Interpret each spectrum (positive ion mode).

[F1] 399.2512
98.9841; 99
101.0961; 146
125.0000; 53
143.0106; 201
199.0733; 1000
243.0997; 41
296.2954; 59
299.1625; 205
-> C18H39O7P, [M+H]+: Tri(butoxyethyl)phosphate or an isomer (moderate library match). C(CC)COCCOP(=O)(OCCOCCCC)OCCOCCCC. Class: Organic phosphoric acids and derivatives. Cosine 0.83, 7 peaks. It comes off at 33.5 min.
Peak formulas, by exact mass: 299.1625 C12H28O6P+ (C6H12O lost); 243.0997 C8H20O6P+ (C10H20O lost); 199.0733 C6H16O5P+; 143.0106 C2H8O5P+; 125.0000 C2H6O4P+; 101.0961 C6H13O+; 98.9841 H4O4P+

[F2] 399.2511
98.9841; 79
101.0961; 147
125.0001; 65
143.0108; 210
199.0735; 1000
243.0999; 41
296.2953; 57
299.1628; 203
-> C18H39O7P, [M+H]+: Tri(butoxyethyl)phosphate or an isomer (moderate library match). CCCCOCCOP(=O)(OCCOCCCC)OCCOCCCC. Class: Organic phosphoric acids and derivatives. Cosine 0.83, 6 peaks. It comes off at 33.3 min.
Peak formulas, by exact mass: 299.1628 C12H28O6P+ (C6H12O lost); 243.0999 C8H20O6P+ (C10H20O lost); 199.0735 C6H16O5P+; 143.0108 C2H8O5P+; 125.0001 C2H6O4P+

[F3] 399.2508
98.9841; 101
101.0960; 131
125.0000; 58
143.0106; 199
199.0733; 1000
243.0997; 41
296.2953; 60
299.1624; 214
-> C18H39O7P, [M+H]+: Tri(butoxyethyl)phosphate or an isomer (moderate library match). CCCCOCCOP(=O)(OCCOCCCC)OCCOCCCC. Compound class: Organic phosphoric acids and derivatives. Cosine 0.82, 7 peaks. It comes off at 32.6 min.
Peak formulas, by exact mass: 299.1624 C12H28O6P+ (C6H12O lost); 243.0997 C8H20O6P+ (C10H20O lost); 199.0733 C6H16O5P+; 143.0106 C2H8O5P+; 125.0000 C2H6O4P+; 101.0960 C6H13O+; 98.9841 H4O4P+

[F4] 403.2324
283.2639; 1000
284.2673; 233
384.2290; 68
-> Composition C20H35O8+; not identified further. It comes off at 33.5 min.

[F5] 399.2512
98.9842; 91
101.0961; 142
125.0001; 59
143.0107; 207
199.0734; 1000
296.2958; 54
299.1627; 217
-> [M+H]+ of C18H39O7P. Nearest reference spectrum Tri(butoxyethyl)phosphate, CCCCOCCOP(=O)(OCCOCCCC)OCCOCCCC; the fit is partial, so an isomer is as likely. Compound class: Organic phosphoric acids and derivatives. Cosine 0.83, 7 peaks. It comes off at 33.0 min.
Peak formulas, by exact mass: 299.1627 C12H28O6P+ (C6H12O lost); 199.0734 C6H16O5P+; 143.0107 C2H8O5P+; 125.0001 C2H6O4P+; 101.0961 C6H13O+; 98.9842 H4O4P+

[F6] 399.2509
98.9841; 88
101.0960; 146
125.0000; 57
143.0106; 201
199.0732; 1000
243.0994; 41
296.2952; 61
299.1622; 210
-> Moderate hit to Tri(butoxyethyl)phosphate, C(COCCCC)OP(=O)(OCCOCCCC)OCCOCCCC; C18H39O7P as [M+H]+. The formula is firmer than the structure. Class: Organic phosphoric acids and derivatives. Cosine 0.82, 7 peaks. It comes off at 32.4 min.
Peak formulas, by exact mass: 299.1622 C12H28O6P+ (C6H12O lost); 243.0994 C8H20O6P+ (C10H20O lost); 199.0732 C6H16O5P+; 143.0106 C2H8O5P+; 125.0000 C2H6O4P+; 101.0960 C6H13O+; 98.9841 H4O4P+

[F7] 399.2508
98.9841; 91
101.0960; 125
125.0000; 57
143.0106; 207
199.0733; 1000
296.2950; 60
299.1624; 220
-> Formula C18H39O7P, ion [M+H]+. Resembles Tri(butoxyethyl)phosphate (C(CC)COCCOP(=O)(OCCOCCCC)OCCOCCCC) but not peak for peak; possibly an isomer. Class: Organic acids and derivatives > Organic phosphoric acids and derivatives. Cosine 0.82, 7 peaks. It comes off at 32.8 min.
Peak formulas, by exact mass: 299.1624 C12H28O6P+ (C6H12O lost); 199.0733 C6H16O5P+; 143.0106 C2H8O5P+; 125.0000 C2H6O4P+; 101.0960 C6H13O+; 98.9841 H4O4P+

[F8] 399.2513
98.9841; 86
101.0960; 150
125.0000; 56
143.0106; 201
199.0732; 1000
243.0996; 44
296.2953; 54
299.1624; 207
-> [M+H]+ of C18H39O7P. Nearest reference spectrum Tri(butoxyethyl)phosphate, CCCCOCCOP(=O)(OCCOCCCC)OCCOCCCC; the fit is partial, so an isomer is as likely. Belongs to Organic acids and derivatives > Organic phosphoric acids and derivatives. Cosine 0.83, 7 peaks. It comes off at 33.7 min.
Peak formulas, by exact mass: 299.1624 C12H28O6P+ (C6H12O lost); 243.0996 C8H20O6P+ (C10H20O lost); 199.0732 C6H16O5P+; 143.0106 C2H8O5P+; 125.0000 C2H6O4P+; 101.0960 C6H13O+; 98.9841 H4O4P+

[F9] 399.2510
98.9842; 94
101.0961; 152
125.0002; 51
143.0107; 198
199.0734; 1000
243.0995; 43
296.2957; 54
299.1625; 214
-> Formula C18H39O7P, ion [M+H]+. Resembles Tri(butoxyethyl)phosphate (CCCCOCCOP(=O)(OCCOCCCC)OCCOCCCC) but not peak for peak; possibly an isomer. Compound class: Organic phosphoric acids and derivatives. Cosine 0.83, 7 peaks. It comes off at 33.9 min.
Peak formulas, by exact mass: 299.1625 C12H28O6P+ (C6H12O lost); 243.0995 C8H20O6P+ (C10H20O lost); 199.0734 C6H16O5P+; 143.0107 C2H8O5P+; 125.0002 C2H6O4P+; 101.0961 C6H13O+; 98.9842 H4O4P+

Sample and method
MS platform: LTQ Velos ETD
Run type: pooled QC
Method: LC-MS/MS lipidomics positive mode
Dataset: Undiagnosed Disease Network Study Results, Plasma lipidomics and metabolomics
